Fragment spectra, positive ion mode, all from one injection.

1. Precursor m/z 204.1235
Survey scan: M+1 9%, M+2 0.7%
85.030 999 C4H5O2+
86.034 99
144.099 44
144.103 135 C7H14NO2+ (loss of C2H4O2)
159.081 74
204.123 334 precursor
ID: The ion is C9H18NO4+. RT 1.6 min. Energy setting: 15.

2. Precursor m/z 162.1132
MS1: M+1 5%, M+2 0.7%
59.956 188
85.028 700 C4H5O2+ (loss of C3H11NO)
102.092 129 C5H12NO+ (loss of C2H4O2)
103.039 260 C4H7O3+ (loss of C3H9N)
108.927 182
131.854 91
162.111 999 precursor
ID: The ion is C7H16NO3+. Likely class: Organonitrogen compounds. RT 1.4 min. Energy setting: 15.

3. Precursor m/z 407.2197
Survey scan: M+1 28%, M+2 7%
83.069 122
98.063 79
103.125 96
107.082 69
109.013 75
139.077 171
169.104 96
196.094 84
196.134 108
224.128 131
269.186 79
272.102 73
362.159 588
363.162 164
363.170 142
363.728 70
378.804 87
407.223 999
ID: No confident match or formula. RT 11.6 min. Energy setting: 15.

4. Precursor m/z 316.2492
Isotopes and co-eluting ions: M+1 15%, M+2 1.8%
81.068 40 C6H9+
85.029 515 C4H5O2+
89.059 43
95.083 18
121.031 16
129.103 17
130.083 17
131.018 19
144.096 24
144.103 172 C7H14NO2+
189.065 21
256.966 49
257.176 302 C14H25O4+ (loss of C3H9N)
264.828 41
294.714 19
295.166 27
306.171 44
316.248 999 precursor
ID: CAR 10:0, C17H33NO4, [M+H]+; acylcarnitine by its class-specific fragments. The spectrum gives chain length, not branching or attachment site. RT 17.5 min. Energy setting: 15.

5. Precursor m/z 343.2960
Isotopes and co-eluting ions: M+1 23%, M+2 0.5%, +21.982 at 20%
58.074 22
67.055 23
109.063 20
119.085 24
150.128 31
151.146 21
166.086 26
172.945 28
224.175 18
240.233 999 C15H30NO+
241.233 71
241.240 37
241.246 29
241.927 21
242.235 26
254.251 42
255.254 23
299.170 18
ID: The ion is C19H39N2O3+. RT 18.3 min. Energy setting: 15.

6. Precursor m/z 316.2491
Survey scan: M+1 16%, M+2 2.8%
60.078 143
85.028 999 C4H5O2+
122.965 165
144.101 451 C7H14NO2+
152.110 444
163.131 153 C8H19O3+
182.136 132
186.146 132
216.950 160
219.823 160
226.276 125
235.087 194
239.735 146
257.172 618 C14H25O4+ (loss of C3H9N)
268.894 187
268.978 472
277.035 354
316.247 943 precursor
ID: [M+H]+ of CAR 10:0, C17H33NO4 (rule-based lipid annotation). The spectrum gives chain length, not branching or attachment site. RT 17.3 min. Energy setting: 15.

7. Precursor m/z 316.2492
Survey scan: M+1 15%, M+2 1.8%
72.090 28
77.042 26
84.082 39 C5H10N+
85.029 724 C4H5O2+
89.061 28
126.165 33
144.102 49 C7H14NO2+
155.145 27
178.989 33
180.125 37
198.006 29
252.002 26
256.964 33
257.175 99 C14H25O4+ (loss of C3H9N)
257.182 57
259.123 29
302.156 30
316.250 999 precursor
ID: Fragments are those of a acylcarnitine. Mass fits CAR 10:0, C17H33NO4, as [M+H]+. Branching and the place of the chain on the backbone are not determined. RT 17.5 min. Energy setting: 15.

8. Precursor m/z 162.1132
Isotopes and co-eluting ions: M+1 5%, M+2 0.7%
85.030 193
102.091 333 C5H12NO+ (loss of C2H4O2)
103.040 284 C4H7O3+ (loss of C3H9N)
162.112 999 precursor
ID: The ion is C7H16NO3+. Likely class: Organonitrogen compounds. RT 1.4 min. Energy setting: 15.

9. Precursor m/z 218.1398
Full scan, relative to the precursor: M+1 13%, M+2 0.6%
84.079 113 C5H10N+
84.942 368
85.030 999 C4H5O2+
85.883 120
128.065 624
137.184 135
144.101 188 C7H14NO2+ (loss of C3H6O2)
ID: The ion is C10H20NO4+. RT 2.1 min. Energy setting: 15.

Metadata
MS platform: Waters SYNAPT G2-S
